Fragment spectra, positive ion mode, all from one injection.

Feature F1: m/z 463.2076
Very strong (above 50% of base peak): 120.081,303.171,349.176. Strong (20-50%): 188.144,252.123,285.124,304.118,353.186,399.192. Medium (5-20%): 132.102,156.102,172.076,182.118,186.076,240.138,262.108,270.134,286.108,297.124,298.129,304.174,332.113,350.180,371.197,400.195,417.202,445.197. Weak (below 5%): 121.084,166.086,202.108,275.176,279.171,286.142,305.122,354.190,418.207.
Likely formula C23H30N2O8 ([M+H]+, ion C23H31N2O8+). Class: Carboxylic acids and derivatives. Elutes at 4.3 min.
Peaks:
  132.102 C6H14NO2+
  156.102 C8H14NO2+
  172.076 C11H10NO+
  182.118 C10H16NO2+
  186.076 C8H12NO4+
  188.144 C13H18N+
  240.138 C16H18NO+
  252.123 C13H18NO4+
  262.108 C14H16NO4+
  270.134 C13H20NO5+
  275.176 C16H23N2O2+
  285.124 C16H17N2O3+
  286.108 C16H16NO4+
  297.124 C17H17N2O3+
  298.129 C14H20NO6+
  303.171 C17H23N2O3+
  304.118 C16H18NO5+
  332.113 C17H18NO6+
  349.176 C18H25N2O5+
  353.186 C21H25N2O3+
  371.197 C21H27N2O4+
  399.192 C22H27N2O5+
  417.202 C22H29N2O6+
  445.197 C23H29N2O7+

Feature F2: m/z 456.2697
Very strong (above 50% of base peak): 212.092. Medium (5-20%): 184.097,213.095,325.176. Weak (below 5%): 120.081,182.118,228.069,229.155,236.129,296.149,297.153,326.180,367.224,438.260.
Likely formula C22H37N3O7 ([M+H]+, ion C22H38N3O7+). Elutes at 4.4 min.
Peaks:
  184.097 C9H14NO3+
  212.092 C10H14NO4+
  229.155 C11H21N2O3+
  325.176 C16H25N2O5+

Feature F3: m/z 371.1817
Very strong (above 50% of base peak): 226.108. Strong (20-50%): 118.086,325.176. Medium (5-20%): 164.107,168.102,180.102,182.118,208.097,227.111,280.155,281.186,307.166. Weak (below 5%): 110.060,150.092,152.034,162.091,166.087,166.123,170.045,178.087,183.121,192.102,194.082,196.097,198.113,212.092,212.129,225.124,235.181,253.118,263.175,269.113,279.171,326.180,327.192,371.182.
Likely formula C17H26N2O7 ([M+H]+, ion C17H27N2O7+). Class: Carboxylic acids and derivatives. Elutes at 4.3 min.
Peaks:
  118.086 C5H12NO2+
  164.107 C10H14NO+
  168.102 C9H14NO2+
  180.102 C10H14NO2+
  182.118 C10H16NO2+
  208.097 C11H14NO3+
  226.108 C11H16NO4+
  279.171 C15H23N2O3+
  280.155 C15H22NO4+
  281.186 C15H25N2O3+
  307.166 C16H23N2O4+
  325.176 C16H25N2O5+
  371.182 C17H27N2O7+ precursor

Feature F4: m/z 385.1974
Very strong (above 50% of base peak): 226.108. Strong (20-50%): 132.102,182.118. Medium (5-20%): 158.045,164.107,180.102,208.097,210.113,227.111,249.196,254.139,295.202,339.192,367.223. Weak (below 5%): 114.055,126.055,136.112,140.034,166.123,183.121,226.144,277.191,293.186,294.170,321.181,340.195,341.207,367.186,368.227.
Likely formula C18H28N2O7 ([M+H]+, ion C18H29N2O7+). Class: Carboxylic acids and derivatives. Elutes at 4.4 min.
Peaks:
  132.102 C6H14NO2+
  158.045 C6H8NO4+
  164.107 C10H14NO+
  166.123 C10H16NO+
  180.102 C10H14NO2+
  182.118 C10H16NO2+
  208.097 C11H14NO3+
  210.113 C11H16NO3+
  226.108 C11H16NO4+
  249.196 C15H25N2O+
  254.139 C13H20NO4+
  295.202 C16H27N2O3+
  321.181 C17H25N2O4+
  339.192 C17H27N2O5+

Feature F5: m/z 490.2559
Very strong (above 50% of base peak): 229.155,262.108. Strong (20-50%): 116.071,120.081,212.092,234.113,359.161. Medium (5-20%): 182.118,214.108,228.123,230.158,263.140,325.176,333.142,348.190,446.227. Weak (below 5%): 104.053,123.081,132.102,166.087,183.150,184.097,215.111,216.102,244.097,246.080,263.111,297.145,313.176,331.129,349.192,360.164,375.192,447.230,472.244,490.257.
Likely formula C25H35N3O7 ([M+H]+, ion C25H36N3O7+). Elutes at 4.3 min.
Peaks:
  116.071 C5H10NO2+
  182.118 C10H16NO2+
  183.150 C10H19N2O+
  212.092 C10H14NO4+
  214.108 C10H16NO4+
  216.102 C13H14NO2+
  228.123 C11H18NO4+
  229.155 C11H21N2O3+
  234.113 C13H16NO3+
  262.108 C14H16NO4+
  263.140 C14H19N2O3+
  325.176 C16H25N2O5+
  359.161 C19H23N2O5+
  375.192 C20H27N2O5+
  490.257 C25H36N3O7+ precursor

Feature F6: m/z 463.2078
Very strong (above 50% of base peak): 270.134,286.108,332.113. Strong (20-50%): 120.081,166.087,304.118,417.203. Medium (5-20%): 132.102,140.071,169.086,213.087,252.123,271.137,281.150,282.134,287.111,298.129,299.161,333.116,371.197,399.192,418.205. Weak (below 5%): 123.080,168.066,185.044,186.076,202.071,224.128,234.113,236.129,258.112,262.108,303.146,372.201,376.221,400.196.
Likely formula C23H30N2O8 ([M+H]+, ion C23H31N2O8+). Class: Carboxylic acids and derivatives. Elutes at 4.3 min.
Peaks:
  132.102 C6H14NO2+
  140.071 C7H10NO2+
  166.087 C9H12NO2+
  168.066 C8H10NO3+
  169.086 C9H13O3+
  186.076 C8H12NO4+
  202.071 C8H12NO5+
  213.087 C9H13N2O4+
  234.113 C13H16NO3+
  252.123 C13H18NO4+
  262.108 C14H16NO4+
  270.134 C13H20NO5+
  281.150 C14H21N2O4+
  282.134 C14H20NO5+
  286.108 C16H16NO4+
  298.129 C14H20NO6+
  299.161 C14H23N2O5+
  304.118 C16H18NO5+
  332.113 C17H18NO6+
  371.197 C21H27N2O4+
  399.192 C22H27N2O5+
  417.203 C22H29N2O6+

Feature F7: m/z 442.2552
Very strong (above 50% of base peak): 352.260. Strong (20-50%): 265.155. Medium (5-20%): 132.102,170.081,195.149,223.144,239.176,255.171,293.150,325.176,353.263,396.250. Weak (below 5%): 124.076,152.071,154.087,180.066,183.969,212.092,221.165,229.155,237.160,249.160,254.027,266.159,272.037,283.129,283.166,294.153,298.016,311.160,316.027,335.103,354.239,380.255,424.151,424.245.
Tentative composition C21H36N3O7+. Elutes at 4.4 min.
Peaks:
  132.102 C6H14NO2+
  170.081 C8H12NO3+
  195.149 C11H19N2O+
  223.144 C12H19N2O2+
  239.176 C13H23N2O2+
  255.171 C13H23N2O3+
  265.155 C14H21N2O3+
  293.150 C15H21N2O4+
  325.176 C16H25N2O5+
  352.260 C19H34N3O3+
  354.239 C18H32N3O4+
  396.250 C20H34N3O5+

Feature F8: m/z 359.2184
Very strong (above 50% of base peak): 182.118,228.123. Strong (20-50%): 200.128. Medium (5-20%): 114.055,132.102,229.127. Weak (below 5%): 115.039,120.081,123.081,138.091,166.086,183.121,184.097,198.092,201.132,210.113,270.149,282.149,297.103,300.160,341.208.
Likely formula C17H30N2O6 ([M+H]+, ion C17H31N2O6+). Class: Carboxylic acids and derivatives. Elutes at 4.4 min.
Peaks:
  114.055 C5H8NO2+
  132.102 C6H14NO2+
  182.118 C10H16NO2+
  200.128 C10H18NO3+
  228.123 C11H18NO4+

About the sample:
Sample origin: Filimonas sp. YR581
Acquired on: Q Exactive
Preparation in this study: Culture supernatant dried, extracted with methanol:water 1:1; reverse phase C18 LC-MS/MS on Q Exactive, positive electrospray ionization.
Sample metadata: material: culture supernatant; method: C18 reverse phase, positive mode, Q Exactive; medium: R2A; extract: methanol-water (1:1); strain: Filimonas sp. YR581
Study: Populus trees 153 microbial isolates
